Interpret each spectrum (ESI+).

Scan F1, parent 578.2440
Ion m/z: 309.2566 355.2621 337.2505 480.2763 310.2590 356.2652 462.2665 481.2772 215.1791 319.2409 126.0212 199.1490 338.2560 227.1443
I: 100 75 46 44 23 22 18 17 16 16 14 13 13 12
annotation: [C23H33+] [C24H35O2+] [C24H33O+] [C26H42NO5S+ (H2O4S lost)] - - - - [C16H23+] [C24H31+] [C2H8NO3S+] [C15H19+] - [C13H23OS+]
Annotation: Likely formula C26H43NO9S2 ([M+H]+, ion C26H44NO9S2+). Likely class: Steroids and steroid derivatives. Retention time: 3.8 min.
Structure candidates for C26H43NO9S2 [M+H]+, most likely first: CC(CCC(=O)NCCS(=O)(=O)O)C1CCC2C3CCC4CC(OS(=O)(=O)O)CCC4(C)C3CC(=O)C12C (in silico) 15%; other 85%

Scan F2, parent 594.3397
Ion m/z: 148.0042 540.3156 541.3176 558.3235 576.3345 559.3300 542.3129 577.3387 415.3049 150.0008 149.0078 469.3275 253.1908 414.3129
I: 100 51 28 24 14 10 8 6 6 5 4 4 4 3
annotation: [C2H7NNaO3S+] - - - [C30H51NNaO6S+ (H2O lost)] - - - - - - - - -
Annotation: Likely formula C30H53NO7S ([M+Na]+, ion C30H53NNaO7S+). Likely class: Steroids and steroid derivatives. Retention time: 5.0 min.
Structure candidates for C30H53NO7S [M+Na]+, most likely first: CC(CCC(C)C1CCC2C3C(O)CC4CC(O)CCC4(C)C3CC(O)C12C)C(C)C(=O)NCCS(=O)(=O)O (in silico) 11%; CCC1C2CC(O)CCC2(C)C2CC(O)C3(C)C(C(C)CC(C)C(=O)NCCS(=O)(=O)O)CCC3C2C1(C)O 5%; CC(C)C(CCC(C)C1CCC2C3C(O)CC4CC(O)CCC4(C)C3CC(O)C12C)C(=O)NCCS(=O)(=O)O (in silico) 3%; other 81%

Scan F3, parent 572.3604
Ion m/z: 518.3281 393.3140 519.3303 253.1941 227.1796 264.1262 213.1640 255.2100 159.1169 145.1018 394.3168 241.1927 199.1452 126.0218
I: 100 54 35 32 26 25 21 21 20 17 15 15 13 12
annotation: [C30H48NO4S+ (3 H2O lost)] - - [C19H25+] [C17H23+] [C11H22NO4S+] [C16H21+] [C19H27+] [C12H15+] [C11H13+] - [C18H25+] - [C2H8NO3S+]
Annotation: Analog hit: a known compound | CC(CCC(O)C(C)C(=O)NCCS(=O)(=O)O)C1CCC2C3C(O)CC4CC(O)CCC4(C)C3CC(O)C12C | [M+H-H2O]+ | delta +16.0313 | +CH4. That gives C30H54NO7S+. The link is tentative. Retention time: 5.0 min.

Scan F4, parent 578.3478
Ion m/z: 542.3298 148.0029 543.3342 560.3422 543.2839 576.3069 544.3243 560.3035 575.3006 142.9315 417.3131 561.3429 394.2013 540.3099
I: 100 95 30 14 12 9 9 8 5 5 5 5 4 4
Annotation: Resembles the [M+Na]+ spectrum of Taurodeoxycholic acid (CC(CCC(=O)NCCS(=O)(=O)O)C1CCC2C3CCC4CC(O)CCC4(C)C3CC(O)C12C, m/z 522.2860); the precursor differs by +C4H8. Likely C30H53NO6S, observed as [M+Na]+. The link is tentative. Retention time: 5.7 min.

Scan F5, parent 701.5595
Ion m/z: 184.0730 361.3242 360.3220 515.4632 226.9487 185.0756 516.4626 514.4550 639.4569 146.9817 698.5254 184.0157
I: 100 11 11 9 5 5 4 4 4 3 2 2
annotation: [C5H15NO4P+] - - - - - - - - - - -
Annotation: Likely formula C39H77N2O6P ([M+H]+, ion C39H78N2O6P+). Likely class: Sphingolipids. Retention time: 8.3 min.

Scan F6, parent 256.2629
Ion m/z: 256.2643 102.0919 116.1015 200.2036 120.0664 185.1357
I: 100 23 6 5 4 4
annotation: [precursor] [C5H12NO+ (C11H22 lost)] - - - -
Annotation: Composition C16H34NO+; not identified further. Retention time: 7.0 min.
Structure candidates for C16H33NO [M+H]+, most likely first: N-(9-methyldecyl)pentanamide, CCCCC(=O)NCCCCCCCCC(C)C 30%; N-undecylpentanamide, CCCCCCCCCCCNC(=O)CCCC 10%; N-methylpentadecanamide, CCCCCCCCCCCCCCC(=O)NC 5%; N-butyldodecanamide, CCCCCCCCCCCC(=O)NCCCC 3%; other 52%

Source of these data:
Source given for the study: animalia
MS platform: maXis
Preparation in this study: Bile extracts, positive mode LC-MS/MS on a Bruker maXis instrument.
Material: bile
Method: positive mode LC-MS/MS, maXis
Dataset: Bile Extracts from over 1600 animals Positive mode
Tags: Bile Acids, Animals, Bile Salts
Repository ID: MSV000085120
